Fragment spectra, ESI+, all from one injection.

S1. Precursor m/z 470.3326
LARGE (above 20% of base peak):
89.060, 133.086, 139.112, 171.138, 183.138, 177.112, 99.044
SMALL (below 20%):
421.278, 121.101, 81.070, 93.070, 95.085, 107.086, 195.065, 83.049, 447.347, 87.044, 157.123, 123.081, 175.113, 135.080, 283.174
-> Likely formula C22H44O9 ([M+NH4]+, ion C22H48NO9+). Likely class: Fatty Acyls. Observed at 8.7 min.
Peaks:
- m/z 195.065 C10H11O4+
- m/z 183.138 C11H19O2+
- m/z 177.112 C8H17O4+
- m/z 175.113 C12H15O+
- m/z 171.138 C10H19O2+
- m/z 157.123 C9H17O2+
- m/z 139.112 C9H15O+
- m/z 133.086 C6H13O3+
- m/z 123.081 C8H11O+
- m/z 121.101 C9H13+
- m/z 107.086 C8H11+
- m/z 99.044 C5H7O2+
- m/z 95.085 C7H11+
- m/z 93.070 C7H9+
- m/z 89.060 C4H9O2+
- m/z 87.044 C4H7O2+
- m/z 83.049 C5H7O+
- m/z 81.070 C6H9+

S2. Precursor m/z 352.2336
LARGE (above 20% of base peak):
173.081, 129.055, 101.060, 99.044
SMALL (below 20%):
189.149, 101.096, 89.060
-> Likely formula C16H30O7 ([M+NH4]+, ion C16H34NO7+). Observed at 8.7 min.
Peaks:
- m/z 189.149 C10H21O3+ loss of C6H13NO4
- m/z 173.081 C8H13O4+ loss of C8H21NO3
- m/z 129.055 C6H9O3+
- m/z 101.096 C6H13O+
- m/z 101.060 C5H9O2+
- m/z 99.044 C5H7O2+
- m/z 89.060 C4H9O2+
Structure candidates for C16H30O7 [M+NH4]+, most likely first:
- 0.18 CCCCOCCOCCOCCOC(=O)CCCC(=O)OC (in silico)
- 0.82 none of these

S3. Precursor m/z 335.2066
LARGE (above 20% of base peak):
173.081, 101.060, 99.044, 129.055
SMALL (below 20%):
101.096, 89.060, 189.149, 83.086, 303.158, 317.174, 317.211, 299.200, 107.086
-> Likely formula C16H30O7 ([M+H]+, ion C16H31O7+). Observed at 8.7 min.
Peaks:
- m/z 189.149 C10H21O3+ loss of C6H10O4
- m/z 173.081 C8H13O4+ loss of C8H18O3
- m/z 129.055 C6H9O3+
- m/z 101.096 C6H13O+
- m/z 101.060 C5H9O2+
- m/z 99.044 C5H7O2+
- m/z 89.060 C4H9O2+
Structure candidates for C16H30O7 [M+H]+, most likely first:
- 0.15 CCCCOCCOCCOCCOC(=O)CCCC(=O)OC (in silico)
- 0.85 none of these

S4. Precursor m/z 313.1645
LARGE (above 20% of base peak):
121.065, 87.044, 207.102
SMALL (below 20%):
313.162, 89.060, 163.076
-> Likely formula C16H24O6 ([M+H]+, ion C16H25O6+). Observed at 8.8 min.
Peaks:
- m/z 313.162 C16H25O6+ precursor
- m/z 207.102 C12H15O3+ loss of C4H10O3
- m/z 121.065 C8H9O+ loss of C8H16O5
- m/z 87.044 C4H7O2+
Structure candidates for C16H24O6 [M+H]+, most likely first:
- 0.16 COc1ccc(CCC(=O)OCCOCCOCCO)cc1 (in silico)
- 0.84 none of these

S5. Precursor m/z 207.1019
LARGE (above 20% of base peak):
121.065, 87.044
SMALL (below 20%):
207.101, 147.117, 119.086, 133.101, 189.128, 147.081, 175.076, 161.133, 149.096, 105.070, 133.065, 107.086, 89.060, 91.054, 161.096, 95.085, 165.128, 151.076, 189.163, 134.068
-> Ion formula C12H15O3+; adduct and structure open. Possibly an in-source product of S4. Observed at 8.8 min.
Peaks:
- m/z 207.101 C12H15O3+ precursor
- m/z 175.076 C11H11O2+ loss of CH4O
- m/z 149.096 C10H13O+ loss of C2H2O2
- m/z 147.081 C10H11O+ loss of C2H4O2
- m/z 133.101 C10H13+ loss of C2H2O3
- m/z 133.065 C9H9O+ loss of C3H6O2
- m/z 121.065 C8H9O+ loss of C4H6O2
- m/z 119.086 C9H11+ loss of C3H4O3
- m/z 105.070 C8H9+ loss of C4H6O3
- m/z 87.044 C4H7O2+ loss of C8H8O

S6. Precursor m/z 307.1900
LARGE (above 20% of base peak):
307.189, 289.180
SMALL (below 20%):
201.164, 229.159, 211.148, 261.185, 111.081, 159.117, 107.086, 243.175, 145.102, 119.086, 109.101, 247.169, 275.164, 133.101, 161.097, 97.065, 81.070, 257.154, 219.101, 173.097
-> Ion formula C18H27O4+; adduct and structure open. Observed at 8.9 min.
Peaks:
- m/z 307.189 C18H27O4+ precursor
- m/z 289.180 C18H25O3+ loss of H2O
- m/z 275.164 C17H23O3+ loss of CH4O
- m/z 261.185 C17H25O2+ loss of CH2O2
- m/z 257.154 C17H21O2+ loss of CH6O2
- m/z 247.169 C16H23O2+ loss of C2H4O2
- m/z 243.175 C17H23O+ loss of CH2O2 + H2O
- m/z 229.159 C16H21O+ loss of C2H6O3
- m/z 219.101 C13H15O3+ loss of C5H12O
- m/z 211.148 C16H19+ loss of C2H8O4
- m/z 201.164 C15H21+ loss of C3H6O4
- m/z 173.097 C12H13O+ loss of C6H14O3
- m/z 161.097 C11H13O+ loss of C7H14O3
- m/z 159.117 C12H15+ loss of C6H12O4
- m/z 145.102 C11H13+ loss of C7H14O4
- m/z 133.101 C10H13+ loss of C8H14O4
- m/z 119.086 C9H11+ loss of C9H16O4
- m/z 111.081 C7H11O+ loss of C11H16O3
- m/z 109.101 C8H13+ loss of C10H14O4
- m/z 107.086 C8H11+
- m/z 97.065 C6H9O+
- m/z 81.070 C6H9+

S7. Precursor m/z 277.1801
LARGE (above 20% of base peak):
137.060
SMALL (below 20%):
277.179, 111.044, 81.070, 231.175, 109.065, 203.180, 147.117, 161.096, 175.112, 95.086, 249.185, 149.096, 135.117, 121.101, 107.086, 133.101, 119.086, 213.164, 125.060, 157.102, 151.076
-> Ion formula C17H25O3+; adduct and structure open. Observed at 8.9 min.
Peaks:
- m/z 277.179 C17H25O3+ precursor
- m/z 249.185 C16H25O2+ loss of CO
- m/z 231.175 C16H23O+ loss of CH2O2
- m/z 203.180 C15H23+ loss of C2H2O3
- m/z 175.112 C12H15O+ loss of C5H10O2
- m/z 161.096 C11H13O+ loss of C6H12O2
- m/z 149.096 C10H13O+ loss of C7H12O2
- m/z 147.117 C11H15+ loss of C6H10O3
- m/z 137.060 C8H9O2+ loss of C9H16O
- m/z 135.117 C10H15+ loss of C7H10O3
- m/z 111.044 C6H7O2+ loss of C11H18O
- m/z 109.065 C7H9O+ loss of C10H16O2
- m/z 95.086 C7H11+ loss of C10H14O3
- m/z 81.070 C6H9+ loss of C11H16O3

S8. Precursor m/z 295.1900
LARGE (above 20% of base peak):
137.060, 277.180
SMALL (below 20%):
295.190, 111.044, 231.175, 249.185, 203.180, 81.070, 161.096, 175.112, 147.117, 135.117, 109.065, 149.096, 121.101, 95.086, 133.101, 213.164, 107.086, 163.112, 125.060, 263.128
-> Likely formula C17H26O4 ([M+H]+, ion C17H27O4+). Observed at 8.9 min.
Peaks:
- m/z 295.190 C17H27O4+ precursor
- m/z 277.180 C17H25O3+ loss of H2O
- m/z 249.185 C16H25O2+ loss of CH2O2
- m/z 231.175 C16H23O+ loss of CH2O2 + H2O
- m/z 203.180 C15H23+ loss of C2H4O4
- m/z 175.112 C12H15O+ loss of C5H12O3
- m/z 161.096 C11H13O+ loss of C6H14O3
- m/z 149.096 C10H13O+ loss of C7H14O3
- m/z 147.117 C11H15+ loss of C6H12O4
- m/z 137.060 C8H9O2+ loss of C9H18O2
- m/z 135.117 C10H15+ loss of C7H12O4
- m/z 133.101 C10H13+ loss of C7H14O4
- m/z 121.101 C9H13+ loss of C8H14O4
- m/z 111.044 C6H7O2+ loss of C11H20O2
- m/z 109.065 C7H9O+ loss of C10H18O3
- m/z 95.086 C7H11+
- m/z 81.070 C6H9+

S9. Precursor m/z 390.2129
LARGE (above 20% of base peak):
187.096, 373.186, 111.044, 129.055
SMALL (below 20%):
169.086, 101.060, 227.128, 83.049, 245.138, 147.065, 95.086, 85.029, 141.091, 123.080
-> Ion formula C18H32NO8+; adduct and structure open. Observed at 9.0 min.
Peaks:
- m/z 373.186 C18H29O8+ loss of NH3
- m/z 245.138 C12H21O5+ loss of C6H11NO3
- m/z 227.128 C12H19O4+ loss of C6H13NO4
- m/z 187.096 C9H15O4+
- m/z 169.086 C9H13O3+
- m/z 147.065 C6H11O4+
- m/z 129.055 C6H9O3+
- m/z 111.044 C6H7O2+
- m/z 101.060 C5H9O2+
- m/z 83.049 C5H7O+

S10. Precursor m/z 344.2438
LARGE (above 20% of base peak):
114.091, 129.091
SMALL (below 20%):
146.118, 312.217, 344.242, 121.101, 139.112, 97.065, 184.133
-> Likely formula C18H33NO5 ([M+H]+, ion C18H34NO5+). Observed at 9.0 min.
Peaks:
- m/z 344.242 C18H34NO5+ precursor
- m/z 312.217 C17H30NO4+ loss of CH4O
- m/z 146.118 C7H16NO2+ loss of C11H18O3
- m/z 129.091 C7H13O2+
- m/z 114.091 C6H12NO+
Structure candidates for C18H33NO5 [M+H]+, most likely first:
- 0.07 COC(=O)CCCCCCCCC(=O)NCCCCCC(=O)OC (in silico)
- 0.04 O=C(O)CCCCCCCCCCC(=O)NCCCCCC(=O)O (in silico)
- 0.89 none of these

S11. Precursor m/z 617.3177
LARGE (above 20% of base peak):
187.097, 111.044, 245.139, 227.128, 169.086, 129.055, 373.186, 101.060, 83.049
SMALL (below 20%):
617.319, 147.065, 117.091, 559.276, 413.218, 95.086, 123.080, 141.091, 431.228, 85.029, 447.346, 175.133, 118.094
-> Ion formula C30H49O13+; adduct and structure open. Observed at 9.0 min.
Peaks:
- m/z 617.319 C30H49O13+ precursor
- m/z 559.276 C27H43O12+ loss of C3H6O
- m/z 431.228 C21H35O9+ loss of C9H14O4
- m/z 413.218 C21H33O8+
- m/z 373.186 C18H29O8+
- m/z 245.139 C12H21O5+
- m/z 227.128 C12H19O4+
- m/z 187.097 C9H15O4+
- m/z 169.086 C9H13O3+
- m/z 147.065 C6H11O4+
- m/z 141.091 C8H13O2+
- m/z 129.055 C6H9O3+
- m/z 123.080 C8H11O+
- m/z 117.091 C6H13O2+
- m/z 111.044 C6H7O2+
- m/z 101.060 C5H9O2+
- m/z 95.086 C7H11+
- m/z 83.049 C5H7O+

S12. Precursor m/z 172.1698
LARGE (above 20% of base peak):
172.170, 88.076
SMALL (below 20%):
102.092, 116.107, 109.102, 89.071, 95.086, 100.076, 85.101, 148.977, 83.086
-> Likely formula C10H21NO ([M+H]+, ion C10H22NO+). Observed at 9.0 min.
Peaks:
- m/z 172.170 C10H22NO+ precursor
- m/z 116.107 C6H14NO+ loss of C4H8
- m/z 109.102 C8H13+ loss of C2H9NO
- m/z 102.092 C5H12NO+ loss of C5H10
- m/z 100.076 C5H10NO+ loss of C5H12
- m/z 95.086 C7H11+ loss of C3H11NO
- m/z 88.076 C4H10NO+ loss of C6H12
- m/z 85.101 C6H13+ loss of C4H9NO
Structure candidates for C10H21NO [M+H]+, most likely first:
- 0.20 Decanamide, CCCCCCCCCC(N)=O
- 0.80 none of these

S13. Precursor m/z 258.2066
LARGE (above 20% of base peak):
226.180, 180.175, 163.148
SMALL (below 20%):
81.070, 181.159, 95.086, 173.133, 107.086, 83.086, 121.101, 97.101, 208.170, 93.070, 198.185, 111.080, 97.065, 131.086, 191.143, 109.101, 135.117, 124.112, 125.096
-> Ion formula C14H28NO3+; adduct and structure open. Observed at 9.1 min.
Peaks:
- m/z 226.180 C13H24NO2+ loss of CH4O
- m/z 208.170 C13H22NO+ loss of CH6O2
- m/z 198.185 C12H24NO+ loss of C2H4O2
- m/z 181.159 C12H21O+ loss of C2H7NO2
- m/z 180.175 C12H22N+ loss of C2H6O3
- m/z 173.133 C13H17+ loss of CH11NO3
- m/z 163.148 C12H19+ loss of C2H9NO3
- m/z 121.101 C9H13+ loss of C5H15NO3
- m/z 107.086 C8H11+ loss of C6H17NO3
- m/z 97.101 C7H13+ loss of C7H15NO3
- m/z 95.086 C7H11+ loss of C7H17NO3
- m/z 93.070 C7H9+ loss of C7H19NO3
- m/z 83.086 C6H11+ loss of C8H17NO3
- m/z 81.070 C6H9+ loss of C8H19NO3

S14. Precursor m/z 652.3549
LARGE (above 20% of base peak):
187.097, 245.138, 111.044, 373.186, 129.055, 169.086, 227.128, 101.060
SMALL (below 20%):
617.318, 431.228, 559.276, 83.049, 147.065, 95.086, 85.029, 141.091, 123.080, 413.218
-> Likely formula C30H50O14 ([M+NH4]+, ion C30H54NO14+). Likely class: Carboxylic acids and derivatives. Observed at 9.1 min.
Peaks:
- m/z 617.318 C30H49O13+ loss of H2O + NH3
- m/z 559.276 C27H43O12+ loss of C3H11NO2
- m/z 431.228 C21H35O9+
- m/z 373.186 C18H29O8+
- m/z 245.138 C12H21O5+
- m/z 227.128 C12H19O4+
- m/z 187.097 C9H15O4+
- m/z 169.086 C9H13O3+
- m/z 147.065 C6H11O4+
- m/z 129.055 C6H9O3+
- m/z 111.044 C6H7O2+
- m/z 101.060 C5H9O2+
- m/z 83.049 C5H7O+

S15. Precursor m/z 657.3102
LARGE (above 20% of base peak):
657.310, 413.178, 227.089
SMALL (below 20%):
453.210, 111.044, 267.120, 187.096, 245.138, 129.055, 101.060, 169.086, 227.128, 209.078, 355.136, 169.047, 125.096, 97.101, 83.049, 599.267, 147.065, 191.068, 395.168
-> Likely formula C30H50O14 ([M+Na]+, ion C30H50NaO14+). Observed at 9.1 min.
Peaks:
- m/z 657.310 C30H50NaO14+ precursor
- m/z 453.210 C21H34NaO9+
- m/z 413.178 C18H30NaO9+
- m/z 355.136 C15H24NaO8+
- m/z 267.120 C12H20NaO5+
- m/z 245.138 C12H21O5+
- m/z 227.128 C12H19O4+
- m/z 227.089 C9H16NaO5+
- m/z 209.078 C9H14NaO4+
- m/z 187.096 C9H15O4+
- m/z 169.086 C9H13O3+
- m/z 169.047 C6H10NaO4+
- m/z 129.055 C6H9O3+
- m/z 125.096 C8H13O+
- m/z 111.044 C6H7O2+
- m/z 101.060 C5H9O2+
- m/z 97.101 C7H13+
- m/z 83.049 C5H7O+

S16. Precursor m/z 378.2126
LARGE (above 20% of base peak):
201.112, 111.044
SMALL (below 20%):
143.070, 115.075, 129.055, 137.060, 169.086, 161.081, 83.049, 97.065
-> Likely formula C17H28O8 ([M+NH4]+, ion C17H32NO8+). Observed at 9.2 min.
Peaks:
- m/z 201.112 C10H17O4+ loss of C7H15NO4
- m/z 143.070 C7H11O3+
- m/z 115.075 C6H11O2+
- m/z 111.044 C6H7O2+

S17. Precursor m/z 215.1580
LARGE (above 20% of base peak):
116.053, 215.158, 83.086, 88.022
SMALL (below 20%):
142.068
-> Likely formula C11H22N2S ([M+H]+, ion C11H23N2S+). Observed at 9.2 min.
Peaks:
- m/z 215.158 C11H23N2S+ precursor
- m/z 142.068 C7H12NS+ loss of C4H11N
- m/z 116.053 C5H10NS+ loss of C6H13N
- m/z 88.022 C3H6NS+ loss of C8H17N
- m/z 83.086 C6H11+ loss of C5H12N2S

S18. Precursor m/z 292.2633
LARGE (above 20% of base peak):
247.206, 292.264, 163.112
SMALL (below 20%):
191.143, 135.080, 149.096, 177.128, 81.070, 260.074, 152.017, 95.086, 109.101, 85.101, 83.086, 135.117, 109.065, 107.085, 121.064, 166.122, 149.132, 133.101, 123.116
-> Ion formula C19H34NO+; adduct and structure open. Observed at 9.2 min.
Peaks:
- m/z 292.264 C19H34NO+ precursor
- m/z 247.206 C17H27O+ loss of C2H7N
- m/z 191.143 C13H19O+ loss of C6H15N
- m/z 177.128 C12H17O+ loss of C7H17N
- m/z 163.112 C11H15O+ loss of C8H19N
- m/z 149.096 C10H13O+ loss of C9H21N
- m/z 135.080 C9H11O+ loss of C10H23N
- m/z 109.101 C8H13+ loss of C11H21NO
- m/z 95.086 C7H11+ loss of C12H23NO
- m/z 81.070 C6H9+

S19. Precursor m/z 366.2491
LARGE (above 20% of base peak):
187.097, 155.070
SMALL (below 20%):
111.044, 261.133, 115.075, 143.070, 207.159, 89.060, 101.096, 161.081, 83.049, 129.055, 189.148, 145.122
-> Likely formula C17H32O7 ([M+NH4]+, ion C17H36NO7+). Observed at 9.3 min.
Peaks:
- m/z 207.159 C10H23O4+ loss of C7H13NO3
- m/z 187.097 C9H15O4+ loss of C8H21NO3
- m/z 155.070 C8H11O3+
- m/z 143.070 C7H11O3+
- m/z 115.075 C6H11O2+
- m/z 111.044 C6H7O2+
- m/z 89.060 C4H9O2+
Structure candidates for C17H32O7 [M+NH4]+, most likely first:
- 0.15 CCCCOCCOCCOCCOC(=O)CCCCC(=O)OC (in silico)
- 0.85 none of these

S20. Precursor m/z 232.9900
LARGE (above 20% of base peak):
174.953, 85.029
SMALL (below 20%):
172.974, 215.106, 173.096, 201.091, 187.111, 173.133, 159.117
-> Not annotated. Observed at 9.3 min.

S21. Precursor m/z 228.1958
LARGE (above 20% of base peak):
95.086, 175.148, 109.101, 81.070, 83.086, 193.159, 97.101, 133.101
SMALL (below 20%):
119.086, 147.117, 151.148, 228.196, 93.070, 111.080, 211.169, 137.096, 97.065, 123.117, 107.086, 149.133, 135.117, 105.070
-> Ion formula C13H26NO2+; adduct and structure open. Observed at 9.3 min.
Peaks:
- m/z 228.196 C13H26NO2+ precursor
- m/z 211.169 C13H23O2+ loss of NH3
- m/z 193.159 C13H21O+ loss of H2O + NH3
- m/z 175.148 C13H19+ loss of 2 H2O + NH3
- m/z 151.148 C11H19+ loss of C2H7NO2
- m/z 149.133 C11H17+ loss of C2H9NO2
- m/z 147.117 C11H15+ loss of C2H11NO2
- m/z 135.117 C10H15+ loss of C3H11NO2
- m/z 133.101 C10H13+ loss of C3H13NO2
- m/z 123.117 C9H15+ loss of C4H11NO2
- m/z 119.086 C9H11+ loss of C4H15NO2
- m/z 111.080 C7H11O+ loss of C6H15NO
- m/z 109.101 C8H13+ loss of C5H13NO2
- m/z 107.086 C8H11+ loss of C5H15NO2
- m/z 105.070 C8H9+ loss of C5H17NO2
- m/z 97.101 C7H13+ loss of C6H13NO2
- m/z 97.065 C6H9O+ loss of C7H17NO
- m/z 95.086 C7H11+ loss of C6H15NO2
- m/z 93.070 C7H9+ loss of C6H17NO2
- m/z 83.086 C6H11+ loss of C7H15NO2
- m/z 81.070 C6H9+ loss of C7H17NO2

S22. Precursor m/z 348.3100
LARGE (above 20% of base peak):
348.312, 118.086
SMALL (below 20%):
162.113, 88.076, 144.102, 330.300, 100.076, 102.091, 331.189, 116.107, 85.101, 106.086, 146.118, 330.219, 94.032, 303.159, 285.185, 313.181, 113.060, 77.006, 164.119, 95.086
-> Likely formula C19H41NO4 ([M+H]+, ion C19H42NO4+). Observed at 9.4 min.
Peaks:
- m/z 348.312 C19H42NO4+ precursor
- m/z 330.300 C19H40NO3+ loss of H2O
- m/z 162.113 C7H16NO3+ loss of C12H26O
- m/z 144.102 C7H14NO2+
- m/z 118.086 C5H12NO2+
- m/z 102.091 C5H12NO+
- m/z 100.076 C5H10NO+
- m/z 88.076 C4H10NO+
Structure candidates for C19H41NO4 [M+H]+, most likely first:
- 0.47 1-[bis(2-hydroxyethyl)amino]-3-dodecoxypropan-2-ol, CCCCCCCCCCCCOCC(O)CN(CCO)CCO
- 0.53 none of these

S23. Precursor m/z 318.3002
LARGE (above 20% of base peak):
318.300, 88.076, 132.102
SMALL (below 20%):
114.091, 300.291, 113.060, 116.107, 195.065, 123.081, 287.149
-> Ion formula C18H40NO3+; adduct and structure open. Observed at 9.5 min.
Peaks:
- m/z 318.300 C18H40NO3+ precursor
- m/z 300.291 C18H38NO2+ loss of H2O
- m/z 132.102 C6H14NO2+ loss of C12H26O
- m/z 114.091 C6H12NO+
- m/z 113.060 C6H9O2+
- m/z 88.076 C4H10NO+

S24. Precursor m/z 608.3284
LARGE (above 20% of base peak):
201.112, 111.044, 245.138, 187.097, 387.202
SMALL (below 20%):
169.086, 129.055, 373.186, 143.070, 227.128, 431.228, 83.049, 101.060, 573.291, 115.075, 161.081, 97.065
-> Likely formula C28H46O13 ([M+NH4]+, ion C28H50NO13+). Observed at 9.6 min.
Peaks:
- m/z 573.291 C28H45O12+ loss of H2O + NH3
- m/z 431.228 C21H35O9+ loss of C7H15NO4
- m/z 387.202 C19H31O8+
- m/z 373.186 C18H29O8+
- m/z 245.138 C12H21O5+
- m/z 227.128 C12H19O4+
- m/z 201.112 C10H17O4+
- m/z 187.097 C9H15O4+
- m/z 169.086 C9H13O3+
- m/z 143.070 C7H11O3+
- m/z 129.055 C6H9O3+
- m/z 115.075 C6H11O2+
- m/z 111.044 C6H7O2+
- m/z 101.060 C5H9O2+
- m/z 83.049 C5H7O+

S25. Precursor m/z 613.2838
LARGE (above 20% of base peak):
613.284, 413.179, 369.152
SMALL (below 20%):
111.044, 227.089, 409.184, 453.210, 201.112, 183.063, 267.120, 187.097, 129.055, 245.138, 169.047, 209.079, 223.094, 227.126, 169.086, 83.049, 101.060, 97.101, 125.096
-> Likely formula C28H46O13 ([M+Na]+, ion C28H46NaO13+). Observed at 9.6 min.
Peaks:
- m/z 613.284 C28H46NaO13+ precursor
- m/z 453.210 C21H34NaO9+ loss of C7H12O4
- m/z 413.179 C18H30NaO9+
- m/z 409.184 C19H30NaO8+
- m/z 369.152 C16H26NaO8+
- m/z 267.120 C12H20NaO5+
- m/z 245.138 C12H21O5+
- m/z 227.126 C10H20NaO4+
- m/z 227.089 C9H16NaO5+
- m/z 223.094 C10H16NaO4+
- m/z 209.079 C9H14NaO4+
- m/z 201.112 C10H17O4+
- m/z 187.097 C9H15O4+
- m/z 183.063 C7H12NaO4+
- m/z 169.086 C9H13O3+
- m/z 169.047 C6H10NaO4+
- m/z 129.055 C6H9O3+
- m/z 125.096 C8H13O+
- m/z 111.044 C6H7O2+
- m/z 101.060 C5H9O2+
- m/z 97.101 C7H13+
- m/z 83.049 C5H7O+

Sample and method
Source given for the study: environmental samples
Mass spectrometer: Q Exactive
Preparation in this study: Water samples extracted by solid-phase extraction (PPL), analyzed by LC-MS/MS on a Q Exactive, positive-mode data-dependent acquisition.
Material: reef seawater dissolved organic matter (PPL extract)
Setting: coral reef, Moorea
Extract: solid-phase extraction (PPL)
Data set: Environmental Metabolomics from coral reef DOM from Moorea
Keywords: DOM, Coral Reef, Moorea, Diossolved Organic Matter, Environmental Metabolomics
